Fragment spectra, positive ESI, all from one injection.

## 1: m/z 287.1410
strong (>30%): 146.0610 [C9H8NO+] 287.1399 [precursor]
medium (5-30%): 95.0516 100.0766 [C5H10NO+] 115.0545 [C9H7+] 122.0622 130.0654 [C9H8N+] 143.0846 144.0814 [C10H10N+] 158.0832 [C7H12NO3+] 159.0892 187.9776 188.0450 188.0719 [C11H10NO2+] 189.0699 [C15H9+] 229.0988 [C13H13N2O2+] 241.1379
weak (<5%): 102.0486 156.0721 170.0614 [C11H8NO+] 198.1271 [C14H16N+] 258.0139
C16H19N2O3+; most likely C16H18N2O3 as [M+H]+. No structure assigned. Retention time: 2.5 min.
Candidates for C16H18N2O3 [M+H]+, with the chance of each: CC(=O)C=C(C)NC(Cc1c[nH]c2ccccc12)C(=O)O: 0.49 | none of these: 0.51

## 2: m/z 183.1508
strong (>30%): 156.1402 [C9H18NO+] 183.1499 [precursor]
medium (5-30%): 157.1427 159.9703
weak (<5%): 113.9642 141.9584
C10H19N2O+; most likely C10H18N2O as [M+H]+. No structure assigned. Retention time: 2.4 min.

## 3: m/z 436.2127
strong (>30%): 162.0228 [C5H8NO3S+] 307.1700 [C13H27N2O4S+] 436.2155 [precursor]
medium (5-30%): 111.1180 [C8H15+] 116.0154 142.0323 [C6H8NOS+] 144.0127 [C5H6NO2S+] 187.1163 [C10H19OS+] 238.1577 290.1442 [C13H24NO4S+] 361.1801 [C16H29N2O5S+]
weak (<5%): 200.0785 [C5H14NO7+] 204.1403 [C13H18NO+] 228.1111 245.0565 255.0595 291.1486 308.1671 309.1667 401.2228 420.1942 433.9073
C18H34N3O7S+; most likely C18H33N3O7S as [M+H]+. No structure assigned. Retention time: 2.1 min.
Candidates for C18H33N3O7S [M+H]+, with the chance of each: NC(CCC(=O)NC(CSCCCCCCCCO)C(=O)NCC(=O)O)C(=O)O (in silico): 0.13 | CCCCCC(CCO)SCC(NC(=O)CCC(N)C(=O)O)C(=O)NCC(=O)O (in silico): 0.03 | none of these: 0.84

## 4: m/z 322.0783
strong (>30%): 194.0467 [C9H8NO4+] 212.0580 [C9H10NO5+] 258.0625 [C10H12NO7+] 276.0725 [C10H14NO8+] 286.0569 [C11H12NO8+] 304.0685 [C11H14NO9+] 322.0789 [precursor]
medium (5-30%): 84.0462 [C4H6NO+] 85.0294 [C4H5O2+] 102.0594 130.0512 [C5H8NO3+] 138.0186 [C6H4NO3+] 148.0604 [C5H10NO4+] 156.0311 [C6H6NO4+] 174.0421 [C6H8NO5+] 176.0353 [C9H6NO3+] 184.0643 213.0610 222.0403 [C10H8NO5+] 240.0536 [C10H10NO6+] 259.0652 277.0803
C11H16NO10+; most likely C11H15NO10 as [M+H]+. No structure assigned. Retention time: 0.4 min.
Candidates for C11H15NO10 [M+H]+, with the chance of each: O=C(O)CCC(NC(=O)CC(O)(CC(=O)O)C(=O)O)C(=O)O: 0.37 | O=C(O)CCC(NC(=O)C(O)(CC(=O)O)CC(=O)O)C(=O)O: 0.11 | NC(CCC(=O)O)C(=O)OC(CC(=O)O)(CC(=O)O)C(=O)O: 0.06 | none of these: 0.46

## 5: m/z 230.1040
strong (>30%): 230.1038 [precursor]
medium (5-30%): 124.0771 [C7H10NO+] 142.0871 [C7H12NO2+] 170.0824 [C8H12NO3+] 184.0980 [C9H14NO3+]
weak (<5%): 84.0443 [C4H6NO+] 85.0281 100.0757 [C5H10NO+] 138.0936 144.0689 152.0703 166.0853 171.0835 188.0945
Best ion formula, uncertain: C10H16NO5+. Retention time: 1.8 min.

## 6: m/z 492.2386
strong (>30%): 363.1960 [C16H31N2O5S+] 492.2395 [precursor]
medium (5-30%): 104.9997 130.0325 [C5H8NOS+] 144.0124 [C5H6NO2S+] 148.0426 [C5H10NO2S+] 216.0340 [C8H10NO4S+] 234.0442 [C8H12NO5S+] 260.1704 [C13H26NO2S+] 364.1997 417.2088 [C19H33N2O6S+] 418.2132
weak (<5%): 111.1169 [C8H15+] 113.1337 [C8H17+] 116.0156 129.0685 217.1267 346.1693 365.1951
C21H38N3O8S+; most likely C21H37N3O8S as [M+H]+. No structure assigned. Retention time: 2.6 min.

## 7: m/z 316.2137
strong (>30%): 144.0667 [C6H10NO3+] 316.2154 [precursor]
medium (5-30%): 149.0577 158.0827 [C7H12NO3+] 204.0889 [C8H14NO5+] 205.0920 270.2092 [C15H28NO3+]
weak (<5%): 105.0350 [C7H5O+] 116.0698 [C5H10NO2+] 145.0673
C16H30NO5+; most likely C16H29NO5 as [M+H]+. No structure assigned. Retention time: 2.5 min.

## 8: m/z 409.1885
strong (>30%): 188.0714 [C11H10NO2+] 205.0999 [C11H13N2O2+]
medium (5-30%): 84.0822 [C5H10N+] 118.0687 129.1034 [C6H13N2O+] 130.0588 132.0841 146.0606 [C9H8NO+] 159.0909 [C10H11N2+] 160.0828 187.1092 [C8H15N2O3+] 188.0340 [C10H6NO3+] 189.0784 [C9H9N4O+] 206.0999 207.1046 234.1314 344.1944
weak (<5%): 85.0851 144.0818 [C10H10N+] 166.0916 174.0616 287.7781
Ion formula C22H25N4O4+; adduct and structure open. Retention time: 1.6 min.

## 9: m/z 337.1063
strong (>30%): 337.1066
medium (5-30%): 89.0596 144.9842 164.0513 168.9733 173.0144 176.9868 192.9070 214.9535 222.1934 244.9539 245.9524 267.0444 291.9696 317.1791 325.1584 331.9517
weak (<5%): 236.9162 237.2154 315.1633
Not annotated. Retention time: 1.3 min.

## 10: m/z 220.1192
strong (>30%): 220.1194 [precursor]
medium (5-30%): 90.0554 [C3H8NO2+] 202.1089 [C9H16NO4+]
weak (<5%): 85.0713 91.0534 98.0256 [C4H4NO2+] 103.0737 113.0629 116.0342 [C4H6NO3+] 124.0754 [C7H10NO+] 142.0878 [C7H12NO2+] 143.0935 156.0999 160.0963 [C7H14NO3+] 176.0419 183.0213 184.0970 [C9H14NO3+] 186.0782 190.9776 192.9951 202.0509 203.1165
C9H17NO5, [M+H]+: pantothenic acid or an isomer (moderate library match). CC(C)(CO)C(O)C(=O)NCCC(=O)O. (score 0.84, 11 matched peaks). Retention time: 1.5 min.

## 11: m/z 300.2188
strong (>30%): 128.0720 [C6H10NO2+] 300.2194 [precursor]
medium (5-30%): 142.0872 [C7H12NO2+] 188.0935 [C8H14NO4+] 254.2141 [C15H28NO2+]
weak (<5%): 85.0287 [C4H5O2+] 100.0740 129.0768 243.1649
C16H30NO4+; most likely C16H29NO4 as [M+H]+. No structure assigned. Retention time: 2.6 min.
Candidates for C16H29NO4 [M+H]+, with the chance of each: 4-(2-ethylhexoxy)-4-oxo-2-pyrrolidin-1-ylbutanoic acid, CCCCC(CC)COC(=O)CC(C(=O)O)N1CCCC1: 0.22 | CCCCC(CC)COC(=O)CCN1CCCC1C(=O)O (in silico): 0.08 | none of these: 0.70

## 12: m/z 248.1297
strong (>30%): 248.1294 [precursor]
medium (5-30%): 160.1129 [C11H14N+] 202.1250 [C13H16NO+] 206.1184 [C12H16NO2+]
weak (<5%): 103.0412 107.0333 115.0554 [C9H7+] 120.0804 [C8H10N+] 128.0596 131.0502 [C9H7O+] 143.0920 144.0824 [C10H10N+] 155.0593 161.1164 184.1138 [C13H14N+] 185.1042 193.0292 203.1253 207.1247 219.0793 230.1178 [C14H16NO2+] 238.1199
C14H18NO3+; most likely C14H17NO3 as [M+H]+. No structure assigned. Retention time: 2.5 min.
Candidates for C14H17NO3 [M+H]+, with the chance of each: 2-(4-oxopent-2-en-2-ylamino)-3-phenylpropanoic acid, CC(=O)C=C(C)NC(Cc1ccccc1)C(=O)O: 0.44 | none of these: 0.56

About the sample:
Source: Mus musculus
Mass spectrometer: Bruker impact HD (Q-TOF)
Preparation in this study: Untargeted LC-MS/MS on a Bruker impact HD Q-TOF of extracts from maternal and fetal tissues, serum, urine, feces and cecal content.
Material: fetal brain
Time: embryonic day 17.5
Data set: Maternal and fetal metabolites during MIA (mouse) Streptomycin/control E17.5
Keywords: microbiome, fetomaternal, pregnancy, antibiotics
